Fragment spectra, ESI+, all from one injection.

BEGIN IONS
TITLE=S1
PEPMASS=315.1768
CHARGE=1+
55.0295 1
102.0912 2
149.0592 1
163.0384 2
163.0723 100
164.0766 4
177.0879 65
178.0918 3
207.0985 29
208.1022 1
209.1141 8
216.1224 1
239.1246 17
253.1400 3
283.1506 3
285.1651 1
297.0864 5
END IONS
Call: Ion formula C12H23N6O4+; adduct and structure open. Another ion of the same compound would help confirm this. tR 236 s.
Peaks:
  239.1246 C9H15N6O2+ (loss of C3H8O2)
  209.1141 C8H13N6O+
  163.0723 C6H7N6+

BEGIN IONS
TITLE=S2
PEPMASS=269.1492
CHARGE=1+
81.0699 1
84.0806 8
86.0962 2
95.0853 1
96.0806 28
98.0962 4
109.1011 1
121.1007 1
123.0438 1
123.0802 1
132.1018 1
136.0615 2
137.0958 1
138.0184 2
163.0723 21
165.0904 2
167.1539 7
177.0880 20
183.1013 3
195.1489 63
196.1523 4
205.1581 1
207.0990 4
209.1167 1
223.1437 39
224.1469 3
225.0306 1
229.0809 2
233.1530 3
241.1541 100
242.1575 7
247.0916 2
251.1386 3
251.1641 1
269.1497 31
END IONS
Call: Ion C13H21N2O4+, likely [M+H]+ of C13H20N2O4; structure open. tR 239 s.
Structure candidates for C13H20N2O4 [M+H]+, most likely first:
  Gramipiperazine B, CCC(C)C1NC(=O)C2CCCC(C(=O)O)N2C1=O (25%)
  CC(C)CC1NC(=O)C2CCCC(C(=O)O)N2C1=O (in silico) (3%)
  not listed (72%)
Peaks:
  269.1497 precursor
  241.1541 C12H21N2O3+ (loss of CO)
  223.1437 C12H19N2O2+ (loss of CH2O2)
  195.1489 C11H19N2O+ (loss of C2H2O3)
  167.1539 C10H19N2+
  98.0962 C6H12N+
  96.0806 C6H10N+
  84.0806 C5H10N+

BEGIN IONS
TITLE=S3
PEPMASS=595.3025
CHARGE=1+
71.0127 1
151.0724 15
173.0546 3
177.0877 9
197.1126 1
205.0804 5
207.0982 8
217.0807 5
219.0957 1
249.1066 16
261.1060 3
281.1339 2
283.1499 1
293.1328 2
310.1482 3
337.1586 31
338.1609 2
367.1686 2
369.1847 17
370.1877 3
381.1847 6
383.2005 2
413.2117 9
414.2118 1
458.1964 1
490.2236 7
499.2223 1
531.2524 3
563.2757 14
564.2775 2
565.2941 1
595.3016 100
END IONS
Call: Not annotated. tR 245 s.

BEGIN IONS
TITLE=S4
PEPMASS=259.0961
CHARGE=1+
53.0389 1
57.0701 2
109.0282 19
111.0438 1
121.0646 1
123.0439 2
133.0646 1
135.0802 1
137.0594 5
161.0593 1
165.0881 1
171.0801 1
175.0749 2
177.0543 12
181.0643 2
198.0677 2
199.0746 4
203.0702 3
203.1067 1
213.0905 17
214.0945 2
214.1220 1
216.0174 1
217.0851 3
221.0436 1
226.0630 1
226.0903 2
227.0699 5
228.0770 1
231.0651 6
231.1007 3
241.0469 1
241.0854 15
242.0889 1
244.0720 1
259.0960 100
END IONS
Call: Ion formula C15H15O4+; adduct and structure open. tR 245 s.
Peaks:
  259.0960 precursor
  241.0854 C15H13O3+ (loss of H2O)
  231.1007 C14H15O3+ (loss of CO)
  231.0651 C13H11O4+ (loss of C2H4)
  227.0699 C14H11O3+ (loss of CH4O)
  217.0851 C13H13O3+ (loss of C2H2O)
  213.0905 C14H13O2+ (loss of CH2O2)
  203.1067 C13H15O2+ (loss of C2O2)
  203.0702 C12H11O3+ (loss of C3H4O)
  199.0746 C13H11O2+ (loss of C2H4O2)
  181.0643 C13H9O+ (loss of C2H6O3)
  177.0543 C10H9O3+ (loss of C5H6O)
  175.0749 C11H11O2+ (loss of C4H4O2)
  171.0801 C12H11O+ (loss of C3H4O3)
  137.0594 C8H9O2+
  133.0646 C9H9O+
  123.0439 C7H7O2+
  121.0646 C8H9O+
  111.0438 C6H7O2+
  109.0282 C6H5O2+
  57.0701 C4H9+
  53.0389 C4H5+

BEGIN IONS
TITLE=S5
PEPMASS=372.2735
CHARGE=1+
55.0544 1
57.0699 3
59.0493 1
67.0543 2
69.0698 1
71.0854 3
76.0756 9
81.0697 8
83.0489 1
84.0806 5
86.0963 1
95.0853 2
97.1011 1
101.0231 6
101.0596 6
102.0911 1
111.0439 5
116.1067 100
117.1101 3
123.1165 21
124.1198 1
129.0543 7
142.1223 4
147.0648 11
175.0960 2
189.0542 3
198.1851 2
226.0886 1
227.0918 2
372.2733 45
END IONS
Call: Ion C20H38NO5+, likely [M+H]+ of C20H37NO5; structure open. Class: Fatty Acyls. tR 253 s.
Structure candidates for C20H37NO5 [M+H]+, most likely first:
  CCOC(=O)CCCCC(=O)OC1CC(C)(C)N(CCOC)C(C)(C)C1 (in silico) (13%)
  not listed (87%)
Peaks:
  372.2733 precursor
  147.0648 C6H11O4+
  129.0543 C6H9O3+
  123.1165 C9H15+
  116.1067 C6H14NO+
  111.0439 C6H7O2+
  101.0596 C5H9O2+
  101.0231 C4H5O3+
  84.0806 C5H10N+
  81.0697 C6H9+
  76.0756 C3H10NO+

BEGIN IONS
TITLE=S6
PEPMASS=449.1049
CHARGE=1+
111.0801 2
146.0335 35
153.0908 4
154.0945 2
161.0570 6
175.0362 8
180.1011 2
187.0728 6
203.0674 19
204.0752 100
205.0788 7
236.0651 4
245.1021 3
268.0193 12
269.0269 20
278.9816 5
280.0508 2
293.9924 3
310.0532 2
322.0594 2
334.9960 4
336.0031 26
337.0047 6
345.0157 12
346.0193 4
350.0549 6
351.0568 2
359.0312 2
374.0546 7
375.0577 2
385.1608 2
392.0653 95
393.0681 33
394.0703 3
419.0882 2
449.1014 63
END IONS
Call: Unassigned. tR 246 s.

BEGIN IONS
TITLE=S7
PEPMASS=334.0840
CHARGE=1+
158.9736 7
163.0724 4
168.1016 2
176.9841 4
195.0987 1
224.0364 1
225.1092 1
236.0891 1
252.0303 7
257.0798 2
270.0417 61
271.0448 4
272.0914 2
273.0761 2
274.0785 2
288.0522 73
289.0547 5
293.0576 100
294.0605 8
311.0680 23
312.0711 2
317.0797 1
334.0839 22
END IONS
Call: Not annotated. tR 250 s.

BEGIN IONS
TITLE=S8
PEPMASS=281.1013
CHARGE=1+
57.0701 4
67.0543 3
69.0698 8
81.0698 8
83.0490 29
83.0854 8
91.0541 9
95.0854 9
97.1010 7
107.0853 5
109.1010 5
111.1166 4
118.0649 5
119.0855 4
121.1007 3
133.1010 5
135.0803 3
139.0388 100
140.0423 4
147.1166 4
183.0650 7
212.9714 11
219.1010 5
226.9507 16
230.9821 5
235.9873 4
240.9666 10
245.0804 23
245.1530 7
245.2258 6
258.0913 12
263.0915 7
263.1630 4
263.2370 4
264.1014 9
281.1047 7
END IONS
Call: Ion C14H17O6+, likely [M+H]+ of C14H16O6; structure open. tR 244 s.
Peaks:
  281.1047 precursor
  263.0915 C14H15O5+ (loss of H2O)
  245.0804 C14H13O4+ (loss of 2 H2O)
  219.1010 C13H15O3+ (loss of CH2O3)
  183.0650 C9H11O4+ (loss of C5H6O2)
  147.1166 C11H15+
  139.0388 C7H7O3+
  133.1010 C10H13+
  119.0855 C9H11+
  109.1010 C8H13+
  107.0853 C8H11+
  97.1010 C7H13+
  95.0854 C7H11+
  91.0541 C7H7+
  83.0854 C6H11+
  83.0490 C5H7O+
  81.0698 C6H9+
  69.0698 C5H9+
  57.0701 C4H9+

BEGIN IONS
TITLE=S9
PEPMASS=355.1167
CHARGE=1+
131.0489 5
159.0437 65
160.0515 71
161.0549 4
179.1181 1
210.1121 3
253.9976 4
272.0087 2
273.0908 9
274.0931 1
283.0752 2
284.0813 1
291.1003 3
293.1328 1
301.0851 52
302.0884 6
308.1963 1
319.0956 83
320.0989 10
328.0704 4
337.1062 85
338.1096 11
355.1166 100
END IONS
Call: Ion formula C20H19O6+; adduct and structure open. tR 239 s.
Peaks:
  355.1166 precursor
  337.1062 C20H17O5+ (loss of H2O)
  319.0956 C20H15O4+ (loss of 2 H2O)
  301.0851 C20H13O3+ (loss of 3 H2O)
  273.0908 C19H13O2+ (loss of CH6O4)
  160.0515 C10H8O2+•
  159.0437 C10H7O2+
  131.0489 C9H7O+

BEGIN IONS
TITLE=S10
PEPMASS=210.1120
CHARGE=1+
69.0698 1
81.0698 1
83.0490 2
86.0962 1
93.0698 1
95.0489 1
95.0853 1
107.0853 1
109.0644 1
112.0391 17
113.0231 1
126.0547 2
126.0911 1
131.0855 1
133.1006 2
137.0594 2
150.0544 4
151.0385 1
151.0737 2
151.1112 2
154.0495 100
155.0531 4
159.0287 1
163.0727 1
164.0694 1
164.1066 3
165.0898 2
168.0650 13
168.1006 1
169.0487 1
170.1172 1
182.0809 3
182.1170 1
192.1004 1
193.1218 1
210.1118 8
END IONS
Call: Ion C11H16NO3+, likely [M+H]+ of C11H15NO3; structure open. tR 242 s.
Peaks:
  210.1118 precursor
  168.0650 C8H10NO3+ (loss of C3H6)
  154.0495 C7H8NO3+ (loss of C4H8)
  150.0544 C8H8NO2+ (loss of C3H8O)
  112.0391 C5H6NO2+ (loss of C6H10O)

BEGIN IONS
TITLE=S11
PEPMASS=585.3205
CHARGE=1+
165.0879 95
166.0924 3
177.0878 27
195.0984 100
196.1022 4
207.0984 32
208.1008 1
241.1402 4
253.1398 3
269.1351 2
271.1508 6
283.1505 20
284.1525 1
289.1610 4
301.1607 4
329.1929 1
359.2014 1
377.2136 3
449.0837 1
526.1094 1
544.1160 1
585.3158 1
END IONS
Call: No annotation. tR 235 s.

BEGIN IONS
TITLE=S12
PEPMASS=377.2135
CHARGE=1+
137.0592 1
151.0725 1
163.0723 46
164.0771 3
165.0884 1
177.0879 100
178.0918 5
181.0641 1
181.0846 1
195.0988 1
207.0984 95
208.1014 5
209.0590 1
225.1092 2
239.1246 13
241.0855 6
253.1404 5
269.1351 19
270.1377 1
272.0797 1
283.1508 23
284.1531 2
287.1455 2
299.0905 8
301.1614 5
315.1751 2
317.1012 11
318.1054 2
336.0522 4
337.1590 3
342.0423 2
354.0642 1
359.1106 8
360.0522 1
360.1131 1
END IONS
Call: Best structure, with high confidence: COCN(CO)c1nc(N(COC)COC)nc(N(COC)COC)n1 (C14H28N6O6, [M+H]+). Class: Organonitrogen compounds. tR 251 s.
Structure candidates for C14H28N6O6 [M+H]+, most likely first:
  COCN(CO)c1nc(N(COC)COC)nc(N(COC)COC)n1 (94%)
  not listed (6%)
Peaks:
  301.1614 C11H21N6O4+ (loss of C3H8O2)
  283.1508 C11H19N6O3+ (loss of C3H10O3)
  207.0984 C8H11N6O+
  177.0879 C7H9N6+
  163.0723 C6H7N6+

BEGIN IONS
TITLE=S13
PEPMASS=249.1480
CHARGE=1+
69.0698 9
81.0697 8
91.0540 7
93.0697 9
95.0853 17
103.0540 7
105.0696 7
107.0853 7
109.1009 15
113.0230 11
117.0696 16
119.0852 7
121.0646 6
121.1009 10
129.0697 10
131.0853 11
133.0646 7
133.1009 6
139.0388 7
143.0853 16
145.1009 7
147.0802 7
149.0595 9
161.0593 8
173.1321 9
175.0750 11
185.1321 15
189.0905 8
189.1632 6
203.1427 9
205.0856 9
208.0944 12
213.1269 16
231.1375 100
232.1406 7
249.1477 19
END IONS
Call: Ion C15H21O3+, likely [M+H]+ of C15H20O3; structure open. tR 254 s.
Structure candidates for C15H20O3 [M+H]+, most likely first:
  Atractylenolide III, C=C1CCCC2(C)CC3(O)OC(=O)C(C)=C3CC12 (20%)
  parthenolide, C=C1C(=O)OC2C1CCC(C)=CCCC1(C)OC21 (7%)
  C=C1C(C)CCC2(C)C1CC=C1C(=O)OCC12O (3%)
  not listed (70%)
Peaks:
  249.1477 precursor
  231.1375 C15H19O2+ (loss of H2O)
  213.1269 C15H17O+ (loss of 2 H2O)
  205.0856 C12H13O3+ (loss of C3H8)
  203.1427 C14H19O+ (loss of CH2O2)
  189.0905 C12H13O2+ (loss of C3H8O)
  185.1321 C14H17+ (loss of CH2O2 + H2O)
  175.0750 C11H11O2+ (loss of C4H10O)
  173.1321 C13H17+ (loss of C2H4O3)
  161.0593 C10H9O2+ (loss of C5H12O)
  149.0595 C9H9O2+
  147.0802 C10H11O+
  145.1009 C11H13+
  143.0853 C11H11+
  139.0388 C7H7O3+
  133.1009 C10H13+
  133.0646 C9H9O+
  131.0853 C10H11+
  129.0697 C10H9+
  121.1009 C9H13+
  121.0646 C8H9O+
  119.0852 C9H11+
  117.0696 C9H9+
  113.0230 C5H5O3+
  109.1009 C8H13+
  107.0853 C8H11+
  105.0696 C8H9+
  103.0540 C8H7+
  95.0853 C7H11+
  93.0697 C7H9+
  91.0540 C7H7+
  81.0697 C6H9+
  69.0698 C5H9+

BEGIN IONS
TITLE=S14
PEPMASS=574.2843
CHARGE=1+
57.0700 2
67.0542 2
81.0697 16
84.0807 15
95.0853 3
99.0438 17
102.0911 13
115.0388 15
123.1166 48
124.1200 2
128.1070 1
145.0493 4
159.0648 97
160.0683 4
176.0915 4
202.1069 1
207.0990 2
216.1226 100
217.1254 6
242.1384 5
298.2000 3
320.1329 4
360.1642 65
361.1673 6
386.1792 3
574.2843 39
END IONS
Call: Best ion formula, uncertain: C27H44NO12+. tR 239 s.
Peaks:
  574.2843 precursor
  360.1642 C16H26NO8+
  320.1329 C13H22NO8+
  242.1384 C12H20NO4+
  216.1226 C10H18NO4+
  159.0648 C7H11O4+
  145.0493 C6H9O4+
  123.1166 C9H15+
  115.0388 C5H7O3+
  102.0911 C5H12NO+
  99.0438 C5H7O2+
  84.0807 C5H10N+
  81.0697 C6H9+

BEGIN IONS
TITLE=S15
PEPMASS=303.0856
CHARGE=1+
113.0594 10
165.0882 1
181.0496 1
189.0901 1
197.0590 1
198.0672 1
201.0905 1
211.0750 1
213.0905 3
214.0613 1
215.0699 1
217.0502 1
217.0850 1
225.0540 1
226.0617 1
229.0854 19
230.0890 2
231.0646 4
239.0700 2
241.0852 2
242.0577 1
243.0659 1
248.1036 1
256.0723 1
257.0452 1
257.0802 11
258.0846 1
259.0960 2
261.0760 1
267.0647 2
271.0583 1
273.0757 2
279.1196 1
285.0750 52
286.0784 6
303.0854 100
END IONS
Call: Ion formula C16H15O6+; adduct and structure open. tR 246 s.
Peaks:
  303.0854 precursor
  285.0750 C16H13O5+ (loss of H2O)
  257.0802 C15H13O4+ (loss of CH2O2)
  241.0852 C15H13O3+ (loss of CH2O3)
  231.0646 C13H11O4+ (loss of C3H4O2)
  229.0854 C14H13O3+ (loss of C2H2O3)
  213.0905 C14H13O2+ (loss of C2H2O4)
  113.0594 C6H9O2+

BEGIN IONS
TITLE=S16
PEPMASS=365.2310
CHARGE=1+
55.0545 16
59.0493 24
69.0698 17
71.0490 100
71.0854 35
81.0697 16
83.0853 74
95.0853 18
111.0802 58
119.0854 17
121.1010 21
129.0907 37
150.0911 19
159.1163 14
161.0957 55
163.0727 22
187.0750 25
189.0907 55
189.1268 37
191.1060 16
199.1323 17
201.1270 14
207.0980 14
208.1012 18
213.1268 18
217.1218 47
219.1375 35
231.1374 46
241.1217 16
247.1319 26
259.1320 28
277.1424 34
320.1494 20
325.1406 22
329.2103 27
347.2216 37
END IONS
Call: Ion formula C21H33O5+; adduct and structure open. tR 255 s.
Peaks:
  347.2216 C21H31O4+ (loss of H2O)
  329.2103 C21H29O3+ (loss of 2 H2O)
  277.1424 C16H21O4+ (loss of C5H12O)
  247.1319 C15H19O3+
  231.1374 C15H19O2+
  219.1375 C14H19O2+
  217.1218 C14H17O2+
  201.1270 C14H17O+
  199.1323 C11H19O3+
  191.1060 C12H15O2+
  189.1268 C13H17O+
  189.0907 C12H13O2+
  187.0750 C12H11O2+
  161.0957 C11H13O+
  159.1163 C12H15+
  129.0907 C7H13O2+
  121.1010 C9H13+
  119.0854 C9H11+
  111.0802 C7H11O+
  95.0853 C7H11+
  83.0853 C6H11+
  81.0697 C6H9+
  71.0854 C5H11+
  71.0490 C4H7O+
  69.0698 C5H9+
  59.0493 C3H7O+
  55.0545 C4H7+

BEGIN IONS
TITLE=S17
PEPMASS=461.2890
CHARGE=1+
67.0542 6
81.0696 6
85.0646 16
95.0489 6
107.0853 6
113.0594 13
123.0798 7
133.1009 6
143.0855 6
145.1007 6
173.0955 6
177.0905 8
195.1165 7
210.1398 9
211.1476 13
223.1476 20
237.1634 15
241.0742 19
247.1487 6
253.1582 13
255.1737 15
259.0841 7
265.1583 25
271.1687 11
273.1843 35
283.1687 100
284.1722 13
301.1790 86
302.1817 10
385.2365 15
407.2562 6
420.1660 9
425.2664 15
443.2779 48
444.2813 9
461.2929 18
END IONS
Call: Ion formula C27H41O6+; adduct and structure open. tR 243 s.
Peaks:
  461.2929 precursor
  443.2779 C27H39O5+ (loss of H2O)
  425.2664 C27H37O4+ (loss of 2 H2O)
  407.2562 C27H35O3+ (loss of 3 H2O)
  385.2365 C24H33O4+ (loss of C3H8O2)
  301.1790 C19H25O3+
  283.1687 C19H23O2+
  273.1843 C18H25O2+
  271.1687 C18H23O2+
  255.1737 C18H23O+
  253.1582 C18H21O+
  237.1634 C18H21+
  223.1476 C17H19+
  211.1476 C16H19+
  195.1165 C15H15+
  177.0905 C11H13O2+
  173.0955 C12H13O+
  145.1007 C11H13+
  143.0855 C11H11+
  133.1009 C10H13+
  123.0798 C8H11O+
  113.0594 C6H9O2+
  107.0853 C8H11+
  95.0489 C6H7O+
  85.0646 C5H9O+
  81.0696 C6H9+
  67.0542 C5H7+

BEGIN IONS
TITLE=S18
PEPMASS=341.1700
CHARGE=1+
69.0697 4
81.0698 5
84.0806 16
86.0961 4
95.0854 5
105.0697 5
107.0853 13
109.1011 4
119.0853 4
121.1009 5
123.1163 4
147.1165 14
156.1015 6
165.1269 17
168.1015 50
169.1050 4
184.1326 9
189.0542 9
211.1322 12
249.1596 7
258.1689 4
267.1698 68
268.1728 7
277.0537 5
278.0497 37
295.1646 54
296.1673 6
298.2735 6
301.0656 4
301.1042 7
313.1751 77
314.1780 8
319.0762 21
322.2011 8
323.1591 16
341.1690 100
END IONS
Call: Ion C16H25N2O6+, likely [M+H]+ of C16H24N2O6; structure open. tR 252 s.
Peaks:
  341.1690 precursor
  323.1591 C16H23N2O5+ (loss of H2O)
  313.1751 C15H25N2O5+ (loss of CO)
  295.1646 C15H23N2O4+ (loss of CH2O2)
  267.1698 C14H23N2O3+ (loss of C2H2O3)
  258.1689 C13H24NO4+ (loss of C3HNO2)
  249.1596 C14H21N2O2+ (loss of C2H4O4)
  211.1322 C12H19O3+
  184.1326 C10H18NO2+
  168.1015 C9H14NO2+
  165.1269 C11H17O+
  156.1015 C8H14NO2+
  147.1165 C11H15+
  123.1163 C9H15+
  121.1009 C9H13+
  119.0853 C9H11+
  109.1011 C8H13+
  107.0853 C8H11+
  105.0697 C8H9+
  95.0854 C7H11+
  86.0961 C5H12N+
  84.0806 C5H10N+
  81.0698 C6H9+
  69.0697 C5H9+

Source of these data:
Sample origin: Alternaria
Mass spectrometer: Q Exactive
Study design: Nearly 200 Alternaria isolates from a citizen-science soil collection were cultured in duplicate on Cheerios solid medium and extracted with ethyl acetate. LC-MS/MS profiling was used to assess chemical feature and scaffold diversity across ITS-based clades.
Material: fungal culture extract
Method: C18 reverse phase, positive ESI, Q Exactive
Extract: ethyl acetate
Time: 3 weeks
Project: Chemical and Genetic Fungal Diversity
